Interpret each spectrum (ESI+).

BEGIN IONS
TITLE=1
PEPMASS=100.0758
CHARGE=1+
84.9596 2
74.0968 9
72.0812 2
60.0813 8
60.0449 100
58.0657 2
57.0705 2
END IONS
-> The ion is C5H10NO+. (p = 0.97). Retention 0.7 min.
Fragment ions: 60.0449 C2H6NO+

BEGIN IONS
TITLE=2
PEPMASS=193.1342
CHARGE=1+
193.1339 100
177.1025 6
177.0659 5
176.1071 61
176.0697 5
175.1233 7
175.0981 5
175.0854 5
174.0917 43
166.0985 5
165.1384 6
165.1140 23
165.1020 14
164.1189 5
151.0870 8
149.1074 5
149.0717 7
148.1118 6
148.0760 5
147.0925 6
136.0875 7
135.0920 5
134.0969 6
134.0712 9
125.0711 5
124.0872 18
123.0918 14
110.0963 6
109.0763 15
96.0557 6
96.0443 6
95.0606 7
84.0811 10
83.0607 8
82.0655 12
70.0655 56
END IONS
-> Tentative composition C11H17N2O+. (p = 0.75). Retention 0.7 min.
Fragment ions: 193.1339 C11H17N2O+ (precursor); 177.1025 C10H13N2O+; 176.1071 C11H14NO+; 175.1233 C11H15N2+; 165.1384 C10H17N2+; 165.1020 C9H13N2O+; 151.0870 C8H11N2O+; 149.1074 C9H13N2+; 149.0717 C8H9N2O+; 148.1118 C10H14N+; 148.0760 C9H10NO+; 147.0925 C9H11N2+; 135.0920 C8H11N2+; 134.0969 C9H12N+; 125.0711 C6H9N2O+; 123.0918 C7H11N2+; 110.0963 C7H12N+; 109.0763 C6H9N2+; 96.0443 C5H6NO+; 95.0606 C5H7N2+; 84.0811 C5H10N+; 83.0607 C4H7N2+; 82.0655 C5H8N+; 70.0655 C4H8N+

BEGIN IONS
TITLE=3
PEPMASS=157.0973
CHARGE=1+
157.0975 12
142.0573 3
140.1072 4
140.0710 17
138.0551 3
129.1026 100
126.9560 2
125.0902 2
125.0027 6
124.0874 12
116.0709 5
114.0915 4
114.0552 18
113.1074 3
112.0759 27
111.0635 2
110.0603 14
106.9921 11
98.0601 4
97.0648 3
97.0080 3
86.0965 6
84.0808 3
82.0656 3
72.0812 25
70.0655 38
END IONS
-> The ion is C7H13N2O2+. (p = 1.00). Retention 0.6 min.
Fragment ions: 157.0975 C7H13N2O2+ (precursor); 140.0710 C7H10NO2+; 129.1026 C6H13N2O+; 116.0709 C5H10NO2+; 114.0552 C5H8NO2+; 112.0759 C6H10NO+; 110.0603 C6H8NO+; 86.0965 C5H12N+; 72.0812 C4H10N+; 70.0655 C4H8N+

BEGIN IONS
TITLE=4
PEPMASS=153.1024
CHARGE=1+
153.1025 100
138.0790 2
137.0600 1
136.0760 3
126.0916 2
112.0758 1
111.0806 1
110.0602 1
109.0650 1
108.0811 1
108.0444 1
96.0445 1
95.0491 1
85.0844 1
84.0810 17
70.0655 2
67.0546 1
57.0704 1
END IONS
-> The ion is C8H13N2O+. (p = 1.00). Retention 0.8 min.
Fragment ions: 153.1025 C8H13N2O+ (precursor); 138.0790 C7H10N2O+•; 136.0760 C8H10NO+; 126.0916 C7H12NO+; 112.0758 C6H10NO+; 110.0602 C6H8NO+; 108.0811 C7H10N+; 108.0444 C6H6NO+; 96.0445 C5H6NO+; 95.0491 C6H7O+; 84.0810 C5H10N+; 70.0655 C4H8N+; 67.0546 C5H7+; 57.0704 C4H9+

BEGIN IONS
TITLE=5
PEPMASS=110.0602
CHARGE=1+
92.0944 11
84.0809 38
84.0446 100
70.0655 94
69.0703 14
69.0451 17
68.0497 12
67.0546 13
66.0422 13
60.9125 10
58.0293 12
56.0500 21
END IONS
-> The ion is C6H8NO+. (p = 1.00). Retention 0.7 min.
Fragment ions: 84.0446 C4H6NO+; 68.0497 C4H6N+; 67.0546 C5H7+; 58.0293 C2H4NO+; 56.0500 C3H6N+

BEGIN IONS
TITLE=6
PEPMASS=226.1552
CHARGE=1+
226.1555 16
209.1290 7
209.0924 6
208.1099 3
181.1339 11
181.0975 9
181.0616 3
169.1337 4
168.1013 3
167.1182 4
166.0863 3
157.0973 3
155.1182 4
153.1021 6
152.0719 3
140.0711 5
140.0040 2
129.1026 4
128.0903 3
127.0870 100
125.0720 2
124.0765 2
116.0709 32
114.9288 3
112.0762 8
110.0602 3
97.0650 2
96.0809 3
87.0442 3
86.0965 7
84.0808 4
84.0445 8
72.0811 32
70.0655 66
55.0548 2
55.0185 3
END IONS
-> The ion is C11H20N3O2+. (p = 0.97). Retention 0.7 min.
Fragment ions: 226.1555 C11H20N3O2+ (precursor); 209.1290 C11H17N2O2+; 181.1339 C10H17N2O+; 181.0975 C9H13N2O2+; 169.1337 C9H17N2O+; 167.1182 C9H15N2O+; 153.1021 C8H13N2O+; 140.0711 C7H10NO2+; 127.0870 C6H11N2O+; 116.0709 C5H10NO2+; 112.0762 C6H10NO+; 86.0965 C5H12N+; 84.0445 C4H6NO+; 72.0811 C4H10N+; 70.0655 C4H8N+

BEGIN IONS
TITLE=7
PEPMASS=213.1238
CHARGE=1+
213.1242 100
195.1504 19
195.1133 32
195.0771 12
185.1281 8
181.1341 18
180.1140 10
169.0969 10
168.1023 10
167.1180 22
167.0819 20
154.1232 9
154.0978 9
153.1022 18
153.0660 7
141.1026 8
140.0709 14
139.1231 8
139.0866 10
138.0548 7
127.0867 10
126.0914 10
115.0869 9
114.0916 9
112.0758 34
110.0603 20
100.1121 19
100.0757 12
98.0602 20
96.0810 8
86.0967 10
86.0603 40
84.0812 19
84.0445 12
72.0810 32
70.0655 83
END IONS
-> Tentative composition C10H17N2O3+. (p = 0.90). Retention 0.6 min.
Fragment ions: 213.1242 C10H17N2O3+ (precursor); 195.1133 C10H15N2O2+; 185.1281 C9H17N2O2+; 169.0969 C8H13N2O2+; 168.1023 C9H14NO2+; 167.1180 C9H15N2O+; 167.0819 C8H11N2O2+; 154.1232 C9H16NO+; 153.1022 C8H13N2O+; 153.0660 C7H9N2O2+; 141.1026 C7H13N2O+; 140.0709 C7H10NO2+; 139.1231 C8H15N2+; 139.0866 C7H11N2O+; 138.0548 C7H8NO2+; 127.0867 C6H11N2O+; 126.0914 C7H12NO+; 115.0869 C5H11N2O+; 114.0916 C6H12NO+; 112.0758 C6H10NO+; 110.0603 C6H8NO+; 100.1121 C6H14N+; 100.0757 C5H10NO+; 98.0602 C5H8NO+; 96.0810 C6H10N+; 86.0967 C5H12N+; 86.0603 C4H8NO+; 84.0812 C5H10N+; 84.0445 C4H6NO+; 72.0810 C4H10N+; 70.0655 C4H8N+
Candidates for C10H16N2O3 [M+H]+, with the chance of each: staphyloamide B, CC(C)C1NC(=O)C2(O)CCCN2C1=O (0.13); not listed (0.87)

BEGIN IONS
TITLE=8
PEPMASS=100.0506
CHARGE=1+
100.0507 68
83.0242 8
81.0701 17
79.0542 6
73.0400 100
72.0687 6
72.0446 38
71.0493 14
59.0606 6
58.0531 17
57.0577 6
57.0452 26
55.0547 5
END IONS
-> Ion C3H6N3O+, likely [M+H]+ of C3H5N3O; structure open. (p = 0.97). Retention 0.2 min.
Fragment ions: 100.0507 C3H6N3O+ (precursor); 83.0242 C3H3N2O+; 73.0400 C2H5N2O+; 57.0452 C2H5N2+

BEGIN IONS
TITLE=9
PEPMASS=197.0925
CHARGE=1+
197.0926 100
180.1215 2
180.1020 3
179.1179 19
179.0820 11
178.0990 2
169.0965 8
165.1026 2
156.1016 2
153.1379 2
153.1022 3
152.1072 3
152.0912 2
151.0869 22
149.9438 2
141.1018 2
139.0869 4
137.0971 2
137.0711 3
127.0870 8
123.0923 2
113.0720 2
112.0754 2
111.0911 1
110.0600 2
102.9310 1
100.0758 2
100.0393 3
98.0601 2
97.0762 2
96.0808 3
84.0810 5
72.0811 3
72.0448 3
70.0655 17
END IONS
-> The ion is C9H13N2O3+. (p = 0.99). Retention 0.6 min.
Fragment ions: 197.0926 C9H13N2O3+ (precursor); 179.0820 C9H11N2O2+; 169.0965 C8H13N2O2+; 153.1022 C8H13N2O+; 151.0869 C8H11N2O+; 141.1018 C7H13N2O+; 139.0869 C7H11N2O+; 137.0711 C7H9N2O+; 127.0870 C6H11N2O+; 123.0923 C7H11N2+; 113.0720 C5H9N2O+; 112.0754 C6H10NO+; 111.0911 C6H11N2+; 110.0600 C6H8NO+; 100.0758 C5H10NO+; 100.0393 C4H6NO2+; 98.0601 C5H8NO+; 97.0762 C5H9N2+; 96.0808 C6H10N+; 84.0810 C5H10N+; 72.0811 C4H10N+; 72.0448 C3H6NO+; 70.0655 C4H8N+

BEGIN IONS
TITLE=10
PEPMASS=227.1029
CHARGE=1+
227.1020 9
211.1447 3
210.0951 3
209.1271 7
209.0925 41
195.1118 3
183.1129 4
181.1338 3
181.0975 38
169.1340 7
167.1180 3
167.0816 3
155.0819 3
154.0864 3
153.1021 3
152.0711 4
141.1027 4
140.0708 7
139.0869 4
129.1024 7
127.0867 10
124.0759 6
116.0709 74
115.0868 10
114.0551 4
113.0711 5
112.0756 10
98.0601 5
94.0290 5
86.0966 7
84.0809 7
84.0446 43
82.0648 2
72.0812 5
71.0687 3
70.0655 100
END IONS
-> Ion C10H15N2O4+, likely [M+H]+ of C10H14N2O4; structure open. Likely class: Carboxylic acids and derivatives. (p = 0.98). Retention 0.6 min.
Fragment ions: 227.1020 C10H15N2O4+ (precursor); 209.0925 C10H13N2O3+; 183.1129 C9H15N2O2+; 181.0975 C9H13N2O2+; 141.1027 C7H13N2O+; 140.0708 C7H10NO2+; 129.1024 C6H13N2O+; 127.0867 C6H11N2O+; 124.0759 C7H10NO+; 116.0709 C5H10NO2+; 115.0868 C5H11N2O+; 113.0711 C5H9N2O+; 112.0756 C6H10NO+; 98.0601 C5H8NO+; 94.0290 C5H4NO+; 86.0966 C5H12N+; 84.0809 C5H10N+; 84.0446 C4H6NO+; 72.0812 C4H10N+; 70.0655 C4H8N+

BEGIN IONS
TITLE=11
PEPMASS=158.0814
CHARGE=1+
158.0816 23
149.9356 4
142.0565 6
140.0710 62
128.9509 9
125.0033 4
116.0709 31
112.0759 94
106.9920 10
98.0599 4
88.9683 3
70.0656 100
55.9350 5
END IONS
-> Ion C7H12NO3+, likely [M+H]+ of C7H11NO3; structure open. (p = 0.95). Retention 0.6 min.
Fragment ions: 158.0816 C7H12NO3+ (precursor); 140.0710 C7H10NO2+; 116.0709 C5H10NO2+; 112.0759 C6H10NO+; 70.0656 C4H8N+
Candidates for C7H11NO3 [M+H]+, with the chance of each: N-acetylproline, CC(=O)N1CCCC1C(=O)O (0.44); not listed (0.56)

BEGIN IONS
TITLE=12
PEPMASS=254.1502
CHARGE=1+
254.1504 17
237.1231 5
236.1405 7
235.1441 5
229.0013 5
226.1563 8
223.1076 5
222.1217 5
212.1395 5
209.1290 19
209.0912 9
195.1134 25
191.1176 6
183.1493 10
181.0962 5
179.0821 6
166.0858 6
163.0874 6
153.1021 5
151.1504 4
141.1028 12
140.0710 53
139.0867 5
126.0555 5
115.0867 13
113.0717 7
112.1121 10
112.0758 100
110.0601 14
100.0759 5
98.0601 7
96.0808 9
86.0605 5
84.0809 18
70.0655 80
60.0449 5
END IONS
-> Ion C12H20N3O3+, likely [M+H]+ of C12H19N3O3; structure open. Likely class: Carboxylic acids and derivatives. (p = 0.88). Retention 0.8 min.
Fragment ions: 254.1504 C12H20N3O3+ (precursor); 237.1231 C12H17N2O3+; 236.1405 C12H18N3O2+; 226.1563 C11H20N3O2+; 223.1076 C11H15N2O3+; 212.1395 C10H18N3O2+; 209.1290 C11H17N2O2+; 195.1134 C10H15N2O2+; 191.1176 C11H15N2O+; 183.1493 C10H19N2O+; 179.0821 C9H11N2O2+; 166.0858 C9H12NO2+; 163.0874 C9H11N2O+; 153.1021 C8H13N2O+; 141.1028 C7H13N2O+; 140.0710 C7H10NO2+; 139.0867 C7H11N2O+; 126.0555 C6H8NO2+; 115.0867 C5H11N2O+; 113.0717 C5H9N2O+; 112.1121 C7H14N+; 112.0758 C6H10NO+; 110.0601 C6H8NO+; 100.0759 C5H10NO+; 98.0601 C5H8NO+; 96.0808 C6H10N+; 86.0605 C4H8NO+; 84.0809 C5H10N+; 70.0655 C4H8N+; 60.0449 C2H6NO+
Candidates for C12H19N3O3 [M+H]+, with the chance of each: CC(=O)N1CCCC1C(=O)N1CCCC1C(N)=O (0.49); CC=C(NC(=O)C1CCCN1C(C)=O)C(=O)NC (0.03); not listed (0.48)

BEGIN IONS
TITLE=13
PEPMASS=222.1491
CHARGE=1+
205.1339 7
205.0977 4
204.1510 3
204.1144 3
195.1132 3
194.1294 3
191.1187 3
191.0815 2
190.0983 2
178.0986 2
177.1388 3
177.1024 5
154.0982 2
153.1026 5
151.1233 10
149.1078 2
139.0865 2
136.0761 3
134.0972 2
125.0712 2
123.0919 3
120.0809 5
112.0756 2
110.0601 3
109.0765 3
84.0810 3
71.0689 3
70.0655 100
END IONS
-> The ion is C13H20NO2+. (p = 0.99). Retention 0.7 min.
Fragment ions: 120.0809 C8H10N+; 70.0655 C4H8N+

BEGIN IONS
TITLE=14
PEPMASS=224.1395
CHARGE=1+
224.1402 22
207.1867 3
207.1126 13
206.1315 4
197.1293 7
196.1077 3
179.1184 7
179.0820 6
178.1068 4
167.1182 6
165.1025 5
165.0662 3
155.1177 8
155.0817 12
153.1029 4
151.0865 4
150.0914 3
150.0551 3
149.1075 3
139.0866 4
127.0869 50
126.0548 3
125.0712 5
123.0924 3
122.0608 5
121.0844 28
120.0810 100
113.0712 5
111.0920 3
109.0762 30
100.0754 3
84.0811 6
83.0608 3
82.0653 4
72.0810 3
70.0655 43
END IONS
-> Tentative composition C11H18N3O2+. (p = 0.63). Retention 0.6 min.
Fragment ions: 224.1402 C11H18N3O2+ (precursor); 207.1126 C11H15N2O2+; 197.1293 C10H17N2O2+; 179.1184 C10H15N2O+; 179.0820 C9H11N2O2+; 167.1182 C9H15N2O+; 165.1025 C9H13N2O+; 155.1177 C8H15N2O+; 155.0817 C7H11N2O2+; 151.0865 C8H11N2O+; 139.0866 C7H11N2O+; 127.0869 C6H11N2O+; 125.0712 C6H9N2O+; 122.0608 C7H8NO+; 120.0810 C8H10N+; 113.0712 C5H9N2O+; 109.0762 C6H9N2+; 84.0811 C5H10N+; 82.0653 C5H8N+; 70.0655 C4H8N+

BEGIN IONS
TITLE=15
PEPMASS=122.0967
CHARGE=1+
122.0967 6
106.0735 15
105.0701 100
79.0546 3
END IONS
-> The ion is C8H12N+. Likely class: Benzene and substituted derivatives. (p = 1.00). Retention 0.7 min.
Fragment ions: 122.0967 C8H12N+ (precursor); 105.0701 C8H9+

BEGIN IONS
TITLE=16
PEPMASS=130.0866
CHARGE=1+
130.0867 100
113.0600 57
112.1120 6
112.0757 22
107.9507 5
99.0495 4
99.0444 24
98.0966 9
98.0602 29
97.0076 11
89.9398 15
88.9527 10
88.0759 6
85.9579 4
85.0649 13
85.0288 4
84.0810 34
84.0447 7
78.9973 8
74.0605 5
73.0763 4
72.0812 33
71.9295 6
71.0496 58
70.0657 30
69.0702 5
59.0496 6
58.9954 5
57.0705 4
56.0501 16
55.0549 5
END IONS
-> The ion is C6H12NO2+. (p = 1.00). Retention 0.6 min.
Fragment ions: 130.0867 C6H12NO2+ (precursor); 113.0600 C6H9O2+; 112.0757 C6H10NO+; 99.0444 C5H7O2+; 98.0602 C5H8NO+; 88.0759 C4H10NO+; 85.0649 C5H9O+; 85.0288 C4H5O2+; 84.0810 C5H10N+; 84.0447 C4H6NO+; 74.0605 C3H8NO+; 72.0812 C4H10N+; 71.0496 C4H7O+; 70.0657 C4H8N+; 69.0702 C5H9+; 59.0496 C3H7O+; 57.0705 C4H9+; 56.0501 C3H6N+; 55.0549 C4H7+

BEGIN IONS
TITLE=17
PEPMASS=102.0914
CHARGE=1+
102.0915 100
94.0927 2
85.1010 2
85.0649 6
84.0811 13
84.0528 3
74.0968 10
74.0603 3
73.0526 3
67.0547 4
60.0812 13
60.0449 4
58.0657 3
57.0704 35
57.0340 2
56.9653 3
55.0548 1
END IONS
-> The ion is C5H12NO+. (p = 1.00). Retention 0.8 min.
Fragment ions: 102.0915 C5H12NO+ (precursor); 85.0649 C5H9O+; 84.0811 C5H10N+; 74.0968 C4H12N+; 74.0603 C3H8NO+; 67.0547 C5H7+; 60.0812 C3H10N+; 60.0449 C2H6NO+; 58.0657 C3H8N+; 57.0704 C4H9+; 57.0340 C3H5O+; 55.0548 C4H7+

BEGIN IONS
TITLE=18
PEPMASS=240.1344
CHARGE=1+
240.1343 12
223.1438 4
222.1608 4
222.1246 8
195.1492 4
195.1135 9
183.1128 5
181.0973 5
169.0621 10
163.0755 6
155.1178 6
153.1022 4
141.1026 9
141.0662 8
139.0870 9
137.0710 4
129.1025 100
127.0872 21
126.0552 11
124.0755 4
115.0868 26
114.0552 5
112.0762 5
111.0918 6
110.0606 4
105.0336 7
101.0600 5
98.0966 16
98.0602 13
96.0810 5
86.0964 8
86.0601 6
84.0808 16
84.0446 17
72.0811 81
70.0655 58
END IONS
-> Ion C11H18N3O3+, likely [M+H]+ of C11H17N3O3; structure open. (p = 0.76). Retention 0.8 min.
Fragment ions: 240.1343 C11H18N3O3+ (precursor); 222.1246 C11H16N3O2+; 195.1135 C10H15N2O2+; 183.1128 C9H15N2O2+; 181.0973 C9H13N2O2+; 169.0621 C7H9N2O3+; 163.0755 C10H11O2+; 155.1178 C8H15N2O+; 141.1026 C7H13N2O+; 141.0662 C6H9N2O2+; 139.0870 C7H11N2O+; 137.0710 C7H9N2O+; 129.1025 C6H13N2O+; 127.0872 C6H11N2O+; 126.0552 C6H8NO2+; 124.0755 C7H10NO+; 115.0868 C5H11N2O+; 114.0552 C5H8NO2+; 112.0762 C6H10NO+; 111.0918 C6H11N2+; 110.0606 C6H8NO+; 105.0336 C7H5O+; 101.0600 C5H9O2+; 98.0966 C6H12N+; 98.0602 C5H8NO+; 96.0810 C6H10N+; 86.0964 C5H12N+; 86.0601 C4H8NO+; 84.0808 C5H10N+; 84.0446 C4H6NO+; 72.0811 C4H10N+; 70.0655 C4H8N+
Candidates for C11H17N3O3 [M+H]+, with the chance of each: O=C1CCC(C(=O)NCC(=O)N2CCCC2)N1 (0.21); not listed (0.79)

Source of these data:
Sample origin: Homo sapiens
Mass spectrometer: Q Exactive
Material: tooth crown (enamel and dentin)
Treatment: hydrogen peroxide bleaching
Method: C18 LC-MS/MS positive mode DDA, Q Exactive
Title: phase 3 300 human teeth samples
